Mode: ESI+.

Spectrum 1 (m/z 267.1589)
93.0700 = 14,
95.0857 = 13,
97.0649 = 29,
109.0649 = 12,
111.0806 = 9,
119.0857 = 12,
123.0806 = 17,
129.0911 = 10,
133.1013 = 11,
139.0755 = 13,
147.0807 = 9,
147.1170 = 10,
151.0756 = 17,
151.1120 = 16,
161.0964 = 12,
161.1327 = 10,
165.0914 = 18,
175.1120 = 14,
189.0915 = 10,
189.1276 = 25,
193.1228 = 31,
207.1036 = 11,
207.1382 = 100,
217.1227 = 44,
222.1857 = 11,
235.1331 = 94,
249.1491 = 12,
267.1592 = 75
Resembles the [M+H]+ spectrum of Methyl jasmonate (CCC=CCC1C(=O)CCC1CC(=O)OC, m/z 225.1485); the precursor differs by +C2H2O. (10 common, 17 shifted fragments) So [M+H]+ of C15H22O4. The formula is firmer than the structure. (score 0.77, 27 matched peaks). Retention 7.9 min.
Peak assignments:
- 93.0700: C7H9+
- 95.0857: C7H11+
- 97.0649: C6H9O+
- 109.0649: C7H9O+
- 111.0806: C7H11O+
- 119.0857: C9H11+
- 123.0806: C8H11O+
- 133.1013: C10H13+
- 139.0755: C8H11O2+
- 147.0807: C10H11O+
- 147.1170: C11H15+
- 151.0756: C9H11O2+
- 151.1120: C10H15O+
- 161.0964: C11H13O+
- 161.1327: C12H17+
- 165.0914: C10H13O2+
- 175.1120: C12H15O+ (loss of C3H8O3)
- 189.1276: C13H17O+ (loss of C2H6O3)
- 193.1228: C12H17O2+ (loss of C3H6O2)
- 207.1382: C13H19O2+ (loss of C2H4O2)
- 217.1227: C14H17O2+ (loss of CH6O2)
- 235.1331: C14H19O3+ (loss of CH4O)
- 249.1491: C15H21O3+ (loss of H2O)
- 267.1592: C15H23O4+ precursor

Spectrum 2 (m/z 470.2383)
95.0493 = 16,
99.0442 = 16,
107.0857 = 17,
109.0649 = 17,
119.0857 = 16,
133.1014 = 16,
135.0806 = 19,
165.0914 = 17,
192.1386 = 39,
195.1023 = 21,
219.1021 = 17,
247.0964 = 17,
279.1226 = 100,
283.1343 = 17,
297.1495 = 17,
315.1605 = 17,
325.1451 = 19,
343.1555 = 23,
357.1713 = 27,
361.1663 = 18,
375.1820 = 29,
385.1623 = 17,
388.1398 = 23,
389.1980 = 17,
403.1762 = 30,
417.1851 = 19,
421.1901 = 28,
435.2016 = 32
Composition C23H36NO9+; not identified further. Estimated probability 0.99. Retention 8.0 min.
Peak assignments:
- 95.0493: C6H7O+
- 99.0442: C5H7O2+
- 107.0857: C8H11+
- 109.0649: C7H9O+
- 119.0857: C9H11+
- 133.1014: C10H13+
- 135.0806: C9H11O+
- 165.0914: C10H13O2+
- 192.1386: C12H18NO+
- 195.1023: C11H15O3+
- 219.1021: C13H15O3+
- 247.0964: C14H15O4+
- 279.1226: C15H19O5+
- 343.1555: C20H23O5+
- 403.1762: C22H27O7+ (loss of CH9NO2)
- 435.2016: C23H31O8+ (loss of H2O + NH3)

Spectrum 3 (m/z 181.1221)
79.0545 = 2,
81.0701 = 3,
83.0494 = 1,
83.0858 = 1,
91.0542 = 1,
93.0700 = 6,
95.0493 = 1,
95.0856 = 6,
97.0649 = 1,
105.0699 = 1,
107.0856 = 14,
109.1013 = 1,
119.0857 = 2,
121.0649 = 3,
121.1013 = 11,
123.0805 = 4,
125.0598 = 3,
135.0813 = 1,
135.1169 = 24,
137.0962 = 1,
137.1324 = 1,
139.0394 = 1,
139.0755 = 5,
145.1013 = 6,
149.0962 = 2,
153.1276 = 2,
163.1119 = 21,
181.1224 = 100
Putatively Dihydroactinidiolide (C11H16O2, [M+H]+): CC1(C)CCCC2(C)OC(=O)C=C12. Belongs to Benzofurans. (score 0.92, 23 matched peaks). Retention 8.0 min.
Peak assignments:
- 79.0545: C6H7+
- 81.0701: C6H9+
- 83.0858: C6H11+ (loss of C5H6O2)
- 91.0542: C7H7+ (loss of C4H10O2)
- 93.0700: C7H9+ (loss of C4H8O2)
- 95.0856: C7H11+ (loss of C4H6O2)
- 97.0649: C6H9O+ (loss of C5H8O)
- 105.0699: C8H9+ (loss of C3H8O2)
- 107.0856: C8H11+ (loss of C3H6O2)
- 109.1013: C8H13+ (loss of C3H4O2)
- 119.0857: C9H11+ (loss of C2H6O2)
- 121.0649: C8H9O+ (loss of C3H8O)
- 121.1013: C9H13+ (loss of C2H4O2)
- 123.0805: C8H11O+ (loss of C3H6O)
- 125.0598: C7H9O2+ (loss of C4H8)
- 135.1169: C10H15+ (loss of CH2O2)
- 137.1324: C10H17+ (loss of CO2)
- 139.0755: C8H11O2+ (loss of C3H6)
- 145.1013: C11H13+ (loss of 2 H2O)
- 153.1276: C10H17O+ (loss of CO)
- 163.1119: C11H15O+ (loss of H2O)
- 181.1224: C11H17O2+ precursor

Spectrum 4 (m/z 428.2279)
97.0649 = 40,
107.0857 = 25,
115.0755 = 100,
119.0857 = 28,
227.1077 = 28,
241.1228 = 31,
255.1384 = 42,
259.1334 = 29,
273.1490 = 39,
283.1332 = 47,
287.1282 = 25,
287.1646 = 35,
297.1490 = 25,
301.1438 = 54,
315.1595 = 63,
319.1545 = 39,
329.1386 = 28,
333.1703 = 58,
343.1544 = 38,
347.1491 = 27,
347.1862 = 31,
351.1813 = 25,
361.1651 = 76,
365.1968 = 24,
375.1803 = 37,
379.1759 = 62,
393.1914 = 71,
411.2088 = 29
C21H34NO8+; most likely C21H30O8 as [M+NH4]+. No structure assigned. Estimated probability 0.97. Retention 8.0 min.
Peak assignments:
- 97.0649: C6H9O+
- 107.0857: C8H11+
- 115.0755: C6H11O2+
- 119.0857: C9H11+
- 227.1077: C15H15O2+
- 283.1332: C18H19O3+
- 287.1646: C18H23O3+
- 297.1490: C19H21O3+
- 301.1438: C18H21O4+
- 315.1595: C19H23O4+
- 319.1545: C18H23O5+
- 329.1386: C19H21O5+ (loss of C2H13NO3)
- 333.1703: C19H25O5+ (loss of C2H9NO3)
- 343.1544: C20H23O5+ (loss of CH11NO3)
- 347.1491: C19H23O6+ (loss of C2H11NO2)
- 347.1862: C20H27O5+ (loss of CH7NO3)
- 351.1813: C19H27O6+ (loss of C2H7NO2)
- 361.1651: C20H25O6+ (loss of CH9NO2)
- 365.1968: C20H29O6+ (loss of CH5NO2)
- 375.1803: C21H27O6+ (loss of 2 H2O + NH3)
- 379.1759: C20H27O7+ (loss of CH7NO)
- 393.1914: C21H29O7+ (loss of H2O + NH3)

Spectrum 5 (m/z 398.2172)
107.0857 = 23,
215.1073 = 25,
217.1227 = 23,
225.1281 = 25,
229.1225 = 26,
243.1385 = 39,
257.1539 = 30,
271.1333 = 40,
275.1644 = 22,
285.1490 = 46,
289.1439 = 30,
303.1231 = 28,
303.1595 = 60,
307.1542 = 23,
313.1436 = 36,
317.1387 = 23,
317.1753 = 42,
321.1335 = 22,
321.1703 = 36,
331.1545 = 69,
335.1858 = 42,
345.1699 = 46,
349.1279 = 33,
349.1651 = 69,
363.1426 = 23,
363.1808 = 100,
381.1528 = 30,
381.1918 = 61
C20H32NO7+; most likely C20H28O7 as [M+NH4]+. No structure assigned. Estimated probability 0.97. Retention 8.0 min.
Peak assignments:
- 107.0857: C8H11+
- 215.1073: C14H15O2+
- 217.1227: C14H17O2+
- 257.1539: C17H21O2+
- 271.1333: C17H19O3+
- 275.1644: C17H23O3+
- 285.1490: C18H21O3+
- 289.1439: C17H21O4+
- 303.1231: C17H19O5+ (loss of C3H13NO2)
- 303.1595: C18H23O4+ (loss of C2H9NO3)
- 307.1542: C17H23O5+ (loss of C3H9NO2)
- 313.1436: C19H21O4+ (loss of CH11NO3)
- 317.1387: C18H21O5+ (loss of C2H11NO2)
- 317.1753: C19H25O4+ (loss of CH7NO3)
- 321.1335: C17H21O6+ (loss of C3H11NO)
- 321.1703: C18H25O5+ (loss of C2H7NO2)
- 331.1545: C19H23O5+ (loss of CH9NO2)
- 335.1858: C19H27O5+ (loss of CH5NO2)
- 345.1699: C20H25O5+ (loss of 2 H2O + NH3)
- 349.1651: C19H25O6+ (loss of CH7NO)
- 363.1808: C20H27O6+ (loss of H2O + NH3)
- 381.1918: C20H29O7+ (loss of NH3)

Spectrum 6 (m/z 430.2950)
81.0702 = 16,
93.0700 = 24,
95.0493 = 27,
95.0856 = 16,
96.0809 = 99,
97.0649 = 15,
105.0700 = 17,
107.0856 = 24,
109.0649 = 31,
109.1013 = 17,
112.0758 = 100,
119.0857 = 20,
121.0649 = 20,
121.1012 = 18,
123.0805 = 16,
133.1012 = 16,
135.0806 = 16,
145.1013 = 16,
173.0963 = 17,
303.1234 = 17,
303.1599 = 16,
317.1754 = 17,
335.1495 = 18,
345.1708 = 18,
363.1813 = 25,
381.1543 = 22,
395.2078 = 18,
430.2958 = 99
Composition C26H40NO4+; not identified further. Estimated probability 0.98. Retention 8.0 min.
Peak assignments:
- 81.0702: C6H9+
- 93.0700: C7H9+
- 95.0493: C6H7O+
- 95.0856: C7H11+
- 96.0809: C6H10N+
- 97.0649: C6H9O+
- 105.0700: C8H9+
- 107.0856: C8H11+
- 109.0649: C7H9O+
- 109.1013: C8H13+
- 112.0758: C6H10NO+
- 119.0857: C9H11+
- 121.0649: C8H9O+
- 121.1012: C9H13+
- 123.0805: C8H11O+
- 133.1012: C10H13+
- 135.0806: C9H11O+
- 145.1013: C11H13+
- 173.0963: C12H13O+
- 303.1599: C18H23O4+
- 317.1754: C19H25O4+
- 430.2958: C26H40NO4+ precursor

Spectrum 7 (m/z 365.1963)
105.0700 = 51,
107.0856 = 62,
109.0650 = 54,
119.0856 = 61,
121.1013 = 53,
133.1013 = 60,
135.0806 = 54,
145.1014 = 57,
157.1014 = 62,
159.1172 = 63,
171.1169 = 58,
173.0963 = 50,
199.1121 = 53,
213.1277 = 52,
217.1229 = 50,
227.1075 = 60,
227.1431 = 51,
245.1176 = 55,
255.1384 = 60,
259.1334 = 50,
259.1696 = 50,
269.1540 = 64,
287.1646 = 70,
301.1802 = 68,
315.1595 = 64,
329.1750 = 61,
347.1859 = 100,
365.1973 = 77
Composition C20H29O6+; not identified further. Estimated probability 1.00. Retention 8.0 min.
Peak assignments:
- 105.0700: C8H9+
- 107.0856: C8H11+
- 109.0650: C7H9O+
- 119.0856: C9H11+
- 121.1013: C9H13+
- 133.1013: C10H13+
- 135.0806: C9H11O+
- 145.1014: C11H13+
- 157.1014: C12H13+
- 159.1172: C12H15+
- 171.1169: C13H15+
- 173.0963: C12H13O+
- 199.1121: C14H15O+
- 213.1277: C15H17O+
- 217.1229: C14H17O2+
- 227.1431: C16H19O+
- 245.1176: C15H17O3+
- 255.1384: C17H19O2+
- 259.1334: C16H19O3+
- 259.1696: C17H23O2+
- 269.1540: C18H21O2+ (loss of C2H8O4)
- 287.1646: C18H23O3+ (loss of C2H6O3)
- 301.1802: C19H25O3+ (loss of CH2O2 + H2O)
- 315.1595: C19H23O4+ (loss of CH6O2)
- 329.1750: C20H25O4+ (loss of 2 H2O)
- 347.1859: C20H27O5+ (loss of H2O)
- 365.1973: C20H29O6+ precursor

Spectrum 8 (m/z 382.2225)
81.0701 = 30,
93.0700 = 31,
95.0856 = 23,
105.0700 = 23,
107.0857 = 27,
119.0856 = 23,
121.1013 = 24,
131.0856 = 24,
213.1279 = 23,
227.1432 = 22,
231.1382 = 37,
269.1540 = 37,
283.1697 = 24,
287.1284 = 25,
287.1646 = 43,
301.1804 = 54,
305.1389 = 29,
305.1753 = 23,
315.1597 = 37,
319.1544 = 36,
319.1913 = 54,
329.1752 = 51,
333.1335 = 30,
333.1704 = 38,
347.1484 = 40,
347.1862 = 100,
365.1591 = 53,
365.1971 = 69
C20H32NO6+; most likely C20H28O6 as [M+NH4]+. No structure assigned. Estimated probability 0.99. Retention 8.0 min.
Peak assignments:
- 81.0701: C6H9+
- 93.0700: C7H9+
- 95.0856: C7H11+
- 105.0700: C8H9+
- 107.0857: C8H11+
- 119.0856: C9H11+
- 121.1013: C9H13+
- 131.0856: C10H11+
- 231.1382: C15H19O2+
- 269.1540: C18H21O2+
- 283.1697: C19H23O2+ (loss of CH9NO4)
- 287.1284: C17H19O4+ (loss of C3H13NO2)
- 287.1646: C18H23O3+ (loss of C2H9NO3)
- 301.1804: C19H25O3+ (loss of CH7NO3)
- 305.1389: C17H21O5+ (loss of C3H11NO)
- 305.1753: C18H25O4+ (loss of C2H7NO2)
- 315.1597: C19H23O4+ (loss of CH9NO2)
- 319.1544: C18H23O5+ (loss of C2H9NO)
- 319.1913: C19H27O4+ (loss of CH5NO2)
- 329.1752: C20H25O4+ (loss of 2 H2O + NH3)
- 333.1704: C19H25O5+ (loss of CH7NO)
- 347.1862: C20H27O5+ (loss of H2O + NH3)
- 365.1971: C20H29O6+ (loss of NH3)

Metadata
Source given for the study: environmental samples
MS platform: Q Exactive
Study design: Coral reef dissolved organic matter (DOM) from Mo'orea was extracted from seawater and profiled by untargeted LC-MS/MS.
Method: Q Exactive LC-MS/MS, PPL extract
Setting: coral reef, Mo'orea
Material: seawater DOM (PPL extract)
Project: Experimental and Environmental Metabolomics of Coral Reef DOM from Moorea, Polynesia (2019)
